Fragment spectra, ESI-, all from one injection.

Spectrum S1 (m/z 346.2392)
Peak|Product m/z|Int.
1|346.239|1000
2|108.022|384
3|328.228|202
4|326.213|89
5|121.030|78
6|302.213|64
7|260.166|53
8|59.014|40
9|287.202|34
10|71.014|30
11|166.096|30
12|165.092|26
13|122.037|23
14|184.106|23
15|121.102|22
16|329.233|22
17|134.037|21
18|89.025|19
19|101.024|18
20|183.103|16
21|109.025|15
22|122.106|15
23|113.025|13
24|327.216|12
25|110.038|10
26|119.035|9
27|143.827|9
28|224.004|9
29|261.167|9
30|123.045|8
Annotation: Ion C21H32NO3-, likely [M-H]- of C21H33NO3; structure open. Collision energy 27.5.
Peak formulas, by exact mass: m/z 59.014 C2H3O2- | m/z 71.014 C3H3O2- | m/z 89.025 C3H5O3- | m/z 101.024 C4H5O3- | m/z 108.022 C6H4O2-• | m/z 121.030 C7H5O2- | m/z 121.102 C9H13- | m/z 165.092 C10H13O2- | m/z 183.103 C10H15O3- | m/z 260.166 C16H22NO2- loss of C5H10O | m/z 287.202 C19H27O2- loss of C2H5NO | m/z 302.213 C19H28NO2- loss of C2H4O | m/z 328.228 C21H30NO2- loss of H2O | m/z 346.239 precursor

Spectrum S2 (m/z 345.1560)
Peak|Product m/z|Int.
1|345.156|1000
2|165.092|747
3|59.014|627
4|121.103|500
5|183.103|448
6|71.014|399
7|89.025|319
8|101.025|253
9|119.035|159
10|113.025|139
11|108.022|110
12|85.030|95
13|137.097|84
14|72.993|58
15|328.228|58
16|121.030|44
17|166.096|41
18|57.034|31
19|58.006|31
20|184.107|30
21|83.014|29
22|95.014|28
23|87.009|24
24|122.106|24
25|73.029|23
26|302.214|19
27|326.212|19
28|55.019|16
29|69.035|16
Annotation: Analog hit: Hydroxytyrosol 1-O-glucoside | OCC1OC(OCCc2ccc(O)c(O)c2)C(O)C(O)C1O | [M-H]- | delta +30.0470 | +C2H6. Ion C16H25O8-, neutral C16H26O8. The scaffold is a hypothesis. Collision energy 27.5.
Peak formulas, by exact mass: m/z 55.019 C3H3O- | m/z 57.034 C3H5O- | m/z 59.014 C2H3O2- | m/z 71.014 C3H3O2- | m/z 72.993 C2HO3- | m/z 73.029 C3H5O2- | m/z 83.014 C4H3O2- | m/z 85.030 C4H5O2- | m/z 87.009 C3H3O3- | m/z 89.025 C3H5O3- | m/z 95.014 C5H3O2- | m/z 101.025 C4H5O3- | m/z 113.025 C5H5O3- | m/z 119.035 C4H7O4- | m/z 165.092 C10H13O2- | m/z 183.103 C10H15O3- | m/z 345.156 precursor

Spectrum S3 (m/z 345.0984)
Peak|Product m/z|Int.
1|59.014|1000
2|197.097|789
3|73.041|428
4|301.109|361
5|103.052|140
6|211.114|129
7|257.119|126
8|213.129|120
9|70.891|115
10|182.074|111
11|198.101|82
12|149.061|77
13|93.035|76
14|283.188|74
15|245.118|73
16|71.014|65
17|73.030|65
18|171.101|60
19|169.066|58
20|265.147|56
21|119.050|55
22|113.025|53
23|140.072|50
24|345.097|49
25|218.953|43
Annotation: Ion formula C18H17O7-; adduct and structure open. Collision energy 27.5.
Peak formulas, by exact mass: m/z 59.014 C2H3O2- | m/z 71.014 C3H3O2- | m/z 73.030 C3H5O2- | m/z 93.035 C6H5O- | m/z 113.025 C5H5O3- | m/z 119.050 C8H7O- | m/z 149.061 C9H9O2- | m/z 169.066 C12H9O- | m/z 182.074 C13H10O-• | m/z 197.097 C14H13O- | m/z 211.114 C15H15O- | m/z 213.129 C15H17O- | m/z 257.119 C16H17O3- loss of C2O4 | m/z 301.109 C17H17O5- loss of CO2 | m/z 345.097 precursor

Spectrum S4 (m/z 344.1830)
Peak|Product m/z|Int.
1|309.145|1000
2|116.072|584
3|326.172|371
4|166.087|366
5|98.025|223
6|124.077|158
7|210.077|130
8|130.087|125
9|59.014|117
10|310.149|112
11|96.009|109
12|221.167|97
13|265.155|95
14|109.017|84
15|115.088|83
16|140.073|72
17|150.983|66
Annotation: Ion C15H26N3O6-, likely [M-H]- of C15H27N3O6; structure open. Collision energy 27.5.
Possible structures for C15H27N3O6 [M-H]- (probability): Asp-Leu-Val, CC(C)CC(NC(=O)C(N)CC(=O)O)C(=O)NC(C(=O)O)C(C)C (8%) | Asp-Val-Ile, CCC(C)C(NC(=O)C(NC(=O)C(N)CC(=O)O)C(C)C)C(=O)O (7%) | Asp-Val-Leu, CC(C)CC(NC(=O)C(NC(=O)C(N)CC(=O)O)C(C)C)C(=O)O (6%) | Asp-Ile-Val, CCC(C)C(NC(=O)C(N)CC(=O)O)C(=O)NC(C(=O)O)C(C)C (4%) | not listed (75%)
Peak formulas, by exact mass: m/z 59.014 C2H3O2- | m/z 96.009 C4H2NO2- | m/z 98.025 C4H4NO2- | m/z 115.088 C5H11N2O- | m/z 116.072 C5H10NO2- | m/z 124.077 C7H10NO- | m/z 130.087 C6H12NO2- | m/z 140.073 C7H10NO2- | m/z 166.087 C9H12NO2- | m/z 210.077 C10H12NO4- | m/z 221.167 C13H21N2O- | m/z 309.145 C15H21N2O5- loss of H2O + NH3 | m/z 326.172 C15H24N3O5- loss of H2O

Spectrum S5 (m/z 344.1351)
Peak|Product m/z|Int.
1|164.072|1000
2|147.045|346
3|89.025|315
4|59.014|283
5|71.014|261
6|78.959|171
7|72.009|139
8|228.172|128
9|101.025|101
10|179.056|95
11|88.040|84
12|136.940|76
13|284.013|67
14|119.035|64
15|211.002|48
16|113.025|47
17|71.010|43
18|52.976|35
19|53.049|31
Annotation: Ion formula C15H22NO8-; adduct and structure open. Collision energy 27.5.
Possible structures for C15H23NO8 [M-H]- (probability): NC(Cc1ccccc1)C(=O)OC(O)C(O)C(O)C(O)C(O)CO (34%) | O=C(O)C(Cc1ccccc1)NC(O)C(O)C(O)C(O)C(O)CO (8%) | not listed (58%)
Peak formulas, by exact mass: m/z 59.014 C2H3O2- | m/z 71.014 C3H3O2- | m/z 72.009 C2H2NO2- | m/z 88.040 C3H6NO2- | m/z 89.025 C3H5O3- | m/z 101.025 C4H5O3- | m/z 113.025 C5H5O3- | m/z 119.035 C4H7O4- | m/z 147.045 C9H7O2- | m/z 164.072 C9H10NO2- | m/z 179.056 C6H11O6-

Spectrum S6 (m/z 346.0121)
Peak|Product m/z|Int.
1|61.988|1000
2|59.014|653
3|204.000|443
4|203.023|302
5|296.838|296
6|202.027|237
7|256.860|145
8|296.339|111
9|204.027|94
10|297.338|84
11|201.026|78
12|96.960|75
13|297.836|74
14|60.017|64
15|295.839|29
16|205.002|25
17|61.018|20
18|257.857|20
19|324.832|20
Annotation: Not annotated. Collision energy 27.5.

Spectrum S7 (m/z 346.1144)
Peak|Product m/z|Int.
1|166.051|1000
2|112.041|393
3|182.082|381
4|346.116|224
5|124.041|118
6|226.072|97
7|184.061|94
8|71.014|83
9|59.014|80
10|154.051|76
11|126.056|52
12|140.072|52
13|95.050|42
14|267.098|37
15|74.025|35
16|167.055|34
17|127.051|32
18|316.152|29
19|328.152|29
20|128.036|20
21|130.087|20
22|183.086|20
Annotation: Ion C14H20NO9-, likely [M-H]- of C14H21NO9; structure open. Collision energy 27.5.
Peak formulas, by exact mass: m/z 59.014 C2H3O2- | m/z 71.014 C3H3O2- | m/z 95.050 C6H7O- | m/z 112.041 C5H6NO2- | m/z 124.041 C6H6NO2- | m/z 126.056 C6H8NO2- | m/z 140.072 C7H10NO2- | m/z 154.051 C7H8NO3- | m/z 166.051 C8H8NO3- | m/z 182.082 C9H12NO3- | m/z 184.061 C8H10NO4- | m/z 226.072 C10H12NO5- | m/z 346.116 precursor

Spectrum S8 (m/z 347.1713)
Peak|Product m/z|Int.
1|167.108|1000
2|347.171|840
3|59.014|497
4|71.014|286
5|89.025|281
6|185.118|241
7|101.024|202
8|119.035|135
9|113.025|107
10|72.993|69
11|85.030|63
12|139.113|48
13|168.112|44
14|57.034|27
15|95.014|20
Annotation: Ion formula C16H27O8-; adduct and structure open. Collision energy 27.5.
Peak formulas, by exact mass: m/z 59.014 C2H3O2- | m/z 71.014 C3H3O2- | m/z 72.993 C2HO3- | m/z 85.030 C4H5O2- | m/z 89.025 C3H5O3- | m/z 101.024 C4H5O3- | m/z 113.025 C5H5O3- | m/z 119.035 C4H7O4- | m/z 139.113 C9H15O- | m/z 167.108 C10H15O2- | m/z 185.118 C10H17O3- | m/z 347.171 precursor

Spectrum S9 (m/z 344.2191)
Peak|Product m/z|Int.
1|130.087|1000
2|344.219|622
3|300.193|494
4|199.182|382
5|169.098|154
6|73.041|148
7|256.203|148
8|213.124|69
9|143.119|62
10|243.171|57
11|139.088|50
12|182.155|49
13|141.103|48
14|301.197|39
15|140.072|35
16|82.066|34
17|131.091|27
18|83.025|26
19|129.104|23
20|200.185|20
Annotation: Ion C16H30N3O5-, likely [M-H]- of C16H31N3O5; structure open. Likely class: Polypeptides. Collision energy 27.5.
Possible structures for C16H31N3O5 [M-H]- (probability): Thr-Leu-Leu, CC(C)CC(NC(=O)C(CC(C)C)NC(=O)C(N)C(C)O)C(=O)O (5%) | Thr-Leu-Ile, CCC(C)C(NC(=O)C(CC(C)C)NC(=O)C(N)C(C)O)C(=O)O (5%) | Thr-Ile-Leu, CCC(C)C(NC(=O)C(N)C(C)O)C(=O)NC(CC(C)C)C(=O)O (4%) | not listed (86%)
Peak formulas, by exact mass: m/z 73.041 C2H5N2O- | m/z 130.087 C6H12NO2- | m/z 139.088 C7H11N2O- | m/z 141.103 C7H13N2O- | m/z 143.119 C7H15N2O- | m/z 169.098 C8H13N2O2- | m/z 182.155 C11H20NO- | m/z 199.182 C11H23N2O- | m/z 213.124 C10H17N2O3- | m/z 243.171 C12H23N2O3- | m/z 256.203 C13H26N3O2- loss of C3H4O3 | m/z 300.193 C14H26N3O4- loss of C2H4O | m/z 344.219 precursor

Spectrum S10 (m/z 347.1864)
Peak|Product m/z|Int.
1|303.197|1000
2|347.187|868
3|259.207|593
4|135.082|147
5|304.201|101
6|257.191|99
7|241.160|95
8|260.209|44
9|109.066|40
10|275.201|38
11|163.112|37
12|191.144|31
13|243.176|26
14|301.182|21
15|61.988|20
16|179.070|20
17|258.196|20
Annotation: Ion formula C20H27O5-; adduct and structure open. Collision energy 27.5.
Peak formulas, by exact mass: m/z 109.066 C7H9O- | m/z 135.082 C9H11O- | m/z 241.160 C17H21O- | m/z 257.191 C18H25O- loss of C2H2O4 | m/z 259.207 C18H27O- loss of C2O4 | m/z 303.197 C19H27O3- loss of CO2 | m/z 347.187 precursor

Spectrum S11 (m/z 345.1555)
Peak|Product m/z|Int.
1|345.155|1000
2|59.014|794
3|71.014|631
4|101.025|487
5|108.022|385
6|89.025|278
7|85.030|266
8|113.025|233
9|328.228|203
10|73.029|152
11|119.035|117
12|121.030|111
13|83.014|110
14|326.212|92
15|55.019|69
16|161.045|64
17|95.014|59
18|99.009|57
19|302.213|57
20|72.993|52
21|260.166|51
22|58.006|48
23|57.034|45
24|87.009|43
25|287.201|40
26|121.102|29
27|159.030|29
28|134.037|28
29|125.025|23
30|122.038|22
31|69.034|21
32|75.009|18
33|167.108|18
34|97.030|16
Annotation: Ion formula C16H25O8-; adduct and structure open. Collision energy 27.5.
Peak formulas, by exact mass: m/z 55.019 C3H3O- | m/z 57.034 C3H5O- | m/z 59.014 C2H3O2- | m/z 71.014 C3H3O2- | m/z 72.993 C2HO3- | m/z 73.029 C3H5O2- | m/z 83.014 C4H3O2- | m/z 85.030 C4H5O2- | m/z 87.009 C3H3O3- | m/z 89.025 C3H5O3- | m/z 95.014 C5H3O2- | m/z 99.009 C4H3O3- | m/z 101.025 C4H5O3- | m/z 108.022 C6H4O2-• | m/z 113.025 C5H5O3- | m/z 119.035 C4H7O4- | m/z 121.030 C7H5O2- | m/z 161.045 C6H9O5- | m/z 345.155 precursor

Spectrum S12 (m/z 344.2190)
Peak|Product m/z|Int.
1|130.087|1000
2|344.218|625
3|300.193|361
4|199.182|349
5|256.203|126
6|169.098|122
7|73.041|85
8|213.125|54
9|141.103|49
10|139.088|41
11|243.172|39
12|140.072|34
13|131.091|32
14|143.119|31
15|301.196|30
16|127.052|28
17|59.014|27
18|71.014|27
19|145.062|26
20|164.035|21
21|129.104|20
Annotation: Ion C16H30N3O5-, likely [M-H]- of C16H31N3O5; structure open. Likely class: Polypeptides. Collision energy 27.5.
Possible structures for C16H31N3O5 [M-H]- (probability): Thr-Leu-Leu, CC(C)CC(NC(=O)C(CC(C)C)NC(=O)C(N)C(C)O)C(=O)O (5%) | Thr-Leu-Ile, CCC(C)C(NC(=O)C(CC(C)C)NC(=O)C(N)C(C)O)C(=O)O (5%) | Thr-Ile-Leu, CCC(C)C(NC(=O)C(N)C(C)O)C(=O)NC(CC(C)C)C(=O)O (4%) | not listed (86%)
Peak formulas, by exact mass: m/z 73.041 C2H5N2O- | m/z 130.087 C6H12NO2- | m/z 139.088 C7H11N2O- | m/z 141.103 C7H13N2O- | m/z 169.098 C8H13N2O2- | m/z 199.182 C11H23N2O- | m/z 213.125 C10H17N2O3- | m/z 256.203 C13H26N3O2- loss of C3H4O3 | m/z 300.193 C14H26N3O4- loss of C2H4O | m/z 344.218 precursor

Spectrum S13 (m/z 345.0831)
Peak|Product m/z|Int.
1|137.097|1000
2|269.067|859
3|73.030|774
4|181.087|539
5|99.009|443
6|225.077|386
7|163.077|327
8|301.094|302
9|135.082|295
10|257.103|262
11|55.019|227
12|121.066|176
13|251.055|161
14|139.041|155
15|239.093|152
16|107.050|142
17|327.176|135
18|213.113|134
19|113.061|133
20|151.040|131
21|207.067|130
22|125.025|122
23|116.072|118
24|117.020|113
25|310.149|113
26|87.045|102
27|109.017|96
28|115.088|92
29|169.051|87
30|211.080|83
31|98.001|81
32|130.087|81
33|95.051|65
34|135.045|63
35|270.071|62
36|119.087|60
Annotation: Ion C14H17O10-, likely [M-H]- of C14H18O10; structure open. Collision energy 27.5.
Possible structures for C14H18O10 [M-H]- (probability): O=C(O)CCC(=O)OC(C1CO1)C(OC(=O)CCC(=O)O)C1CO1 (21%) | O=C(O)CCC(=O)OC1COC2C(OC(=O)CCC(=O)O)COC12 (11%) | CC(C)(C(=O)O)C(=O)OC(=O)CCC(=O)OC(=O)C(C)(C)C(=O)O (4%) | not listed (64%)
Peak formulas, by exact mass: m/z 55.019 C3H3O- | m/z 73.030 C3H5O2- | m/z 87.045 C4H7O2- | m/z 95.051 C6H7O- | m/z 99.009 C4H3O3- | m/z 107.050 C7H7O- | m/z 113.061 C6H9O2- | m/z 117.020 C4H5O4- | m/z 119.087 C9H11- | m/z 121.066 C8H9O- | m/z 125.025 C6H5O3- | m/z 135.045 C8H7O2- | m/z 135.082 C9H11O- | m/z 137.097 C9H13O- | m/z 139.041 C7H7O3- | m/z 151.040 C8H7O3- | m/z 163.077 C10H11O2- | m/z 169.051 C8H9O4- | m/z 181.087 C10H13O3- | m/z 207.067 C11H11O4- | m/z 213.113 C11H17O4- | m/z 225.077 C11H13O5- | m/z 239.093 C12H15O5- | m/z 257.103 C12H17O6- loss of C2O4 | m/z 269.067 C12H13O7- loss of C2H4O3 | m/z 301.094 C13H17O8- loss of CO2

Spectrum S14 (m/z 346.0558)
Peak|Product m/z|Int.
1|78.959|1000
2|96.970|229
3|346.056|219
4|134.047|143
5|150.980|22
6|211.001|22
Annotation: Neutral formula C10H14N5O7P ([M-H]-); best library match adenosine 5'-monophosphate, SMILES Nc1ncnc2c1ncn2C1OC(COP(=O)(O)O)C(O)C1O. Ambiguous: 3'-AMP (Nc1ncnc2c1ncn2C1OC(CO)C(OP(=O)(O)O)C1O) fits too. Compound class: Nucleosides, nucleotides, and analogues > Purine nucleotides. Collision energy 27.5.
Peak formulas, by exact mass: m/z 78.959 O3P- | m/z 96.970 H2O4P- | m/z 134.047 C5H4N5- | m/z 150.980 C3H4O5P- | m/z 211.001 C5H8O7P- | m/z 346.056 precursor

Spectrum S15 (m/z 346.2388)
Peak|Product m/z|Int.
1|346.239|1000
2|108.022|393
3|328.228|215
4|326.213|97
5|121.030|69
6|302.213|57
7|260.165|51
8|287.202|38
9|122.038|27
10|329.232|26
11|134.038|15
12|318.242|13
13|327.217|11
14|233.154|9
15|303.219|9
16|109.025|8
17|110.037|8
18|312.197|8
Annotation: Ion C21H32NO3-, likely [M-H]- of C21H33NO3; structure open. Collision energy 27.5.
Peak formulas, by exact mass: m/z 108.022 C6H4O2-• | m/z 121.030 C7H5O2- | m/z 287.202 C19H27O2- loss of C2H5NO | m/z 302.213 C19H28NO2- loss of C2H4O | m/z 328.228 C21H30NO2- loss of H2O | m/z 346.239 precursor

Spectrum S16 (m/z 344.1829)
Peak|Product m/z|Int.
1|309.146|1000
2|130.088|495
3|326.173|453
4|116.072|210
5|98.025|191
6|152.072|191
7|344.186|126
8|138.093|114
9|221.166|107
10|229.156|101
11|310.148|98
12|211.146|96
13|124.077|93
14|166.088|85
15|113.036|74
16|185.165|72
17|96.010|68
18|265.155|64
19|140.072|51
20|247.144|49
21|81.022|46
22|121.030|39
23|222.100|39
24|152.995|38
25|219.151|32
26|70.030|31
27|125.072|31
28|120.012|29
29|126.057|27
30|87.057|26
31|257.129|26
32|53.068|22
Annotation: Ion C15H26N3O6-, likely [M-H]- of C15H27N3O6; structure open. Likely class: Polypeptides. Collision energy 27.5.
Possible structures for C15H27N3O6 [M-H]- (probability): Asp-Leu-Val, CC(C)CC(NC(=O)C(N)CC(=O)O)C(=O)NC(C(=O)O)C(C)C (8%) | Asp-Val-Ile, CCC(C)C(NC(=O)C(NC(=O)C(N)CC(=O)O)C(C)C)C(=O)O (7%) | Asp-Val-Leu, CC(C)CC(NC(=O)C(NC(=O)C(N)CC(=O)O)C(C)C)C(=O)O (6%) | Asp-Ile-Val, CCC(C)C(NC(=O)C(N)CC(=O)O)C(=O)NC(C(=O)O)C(C)C (4%) | not listed (75%)
Peak formulas, by exact mass: m/z 96.010 C4H2NO2- | m/z 98.025 C4H4NO2- | m/z 113.036 C4H5N2O2- | m/z 116.072 C5H10NO2- | m/z 124.077 C7H10NO- | m/z 130.088 C6H12NO2- | m/z 138.093 C8H12NO- | m/z 140.072 C7H10NO2- | m/z 152.072 C8H10NO2- | m/z 166.088 C9H12NO2- | m/z 185.165 C10H21N2O- | m/z 211.146 C11H19N2O2- | m/z 221.166 C13H21N2O- | m/z 229.156 C11H21N2O3- | m/z 309.146 C15H21N2O5- loss of H2O + NH3 | m/z 326.173 C15H24N3O5- loss of H2O | m/z 344.186 precursor

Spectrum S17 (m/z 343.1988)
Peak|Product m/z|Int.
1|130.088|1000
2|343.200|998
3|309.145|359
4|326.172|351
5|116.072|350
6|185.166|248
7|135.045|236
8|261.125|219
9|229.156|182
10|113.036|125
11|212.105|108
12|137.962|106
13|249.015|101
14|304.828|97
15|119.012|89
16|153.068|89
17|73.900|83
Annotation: Ion C15H27N4O5-, likely [M-H]- of C15H28N4O5; structure open. Collision energy 27.5.
Possible structures for C15H28N4O5 [M-H]- (probability): Asn-Val-Leu, CC(C)CC(NC(=O)C(NC(=O)C(N)CC(N)=O)C(C)C)C(=O)O (19%) | Asn-Val-Ile, CCC(C)C(NC(=O)C(NC(=O)C(N)CC(N)=O)C(C)C)C(=O)O (17%) | not listed (64%)
Peak formulas, by exact mass: m/z 113.036 C4H5N2O2- | m/z 116.072 C5H10NO2- | m/z 130.088 C6H12NO2- | m/z 135.045 C8H7O2- | m/z 153.068 C7H9N2O2- | m/z 185.166 C10H21N2O- | m/z 212.105 C9H14N3O3- | m/z 229.156 C11H21N2O3- | m/z 261.125 C14H17N2O3- loss of CH10N2O2 | m/z 326.172 C15H24N3O5- loss of NH3 | m/z 343.200 precursor

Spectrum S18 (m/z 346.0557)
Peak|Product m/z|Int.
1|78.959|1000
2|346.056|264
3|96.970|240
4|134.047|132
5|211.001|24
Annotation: Neutral formula C10H14N5O7P ([M-H]-); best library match adenosine 5'-monophosphate, SMILES O1C(COP(=O)(O)O)C(O)C(O)C1n1cnc2c(N)ncnc21. Ambiguous: 3'-AMP (Nc1ncnc2c1ncn2C1OC(CO)C(OP(=O)(O)O)C1O) fits too. Compound class: Nucleosides, nucleotides, and analogues > Purine nucleotides. Collision energy 27.5.
Peak formulas, by exact mass: m/z 78.959 O3P- | m/z 96.970 H2O4P- | m/z 134.047 C5H4N5- | m/z 211.001 C5H8O7P- | m/z 346.056 precursor
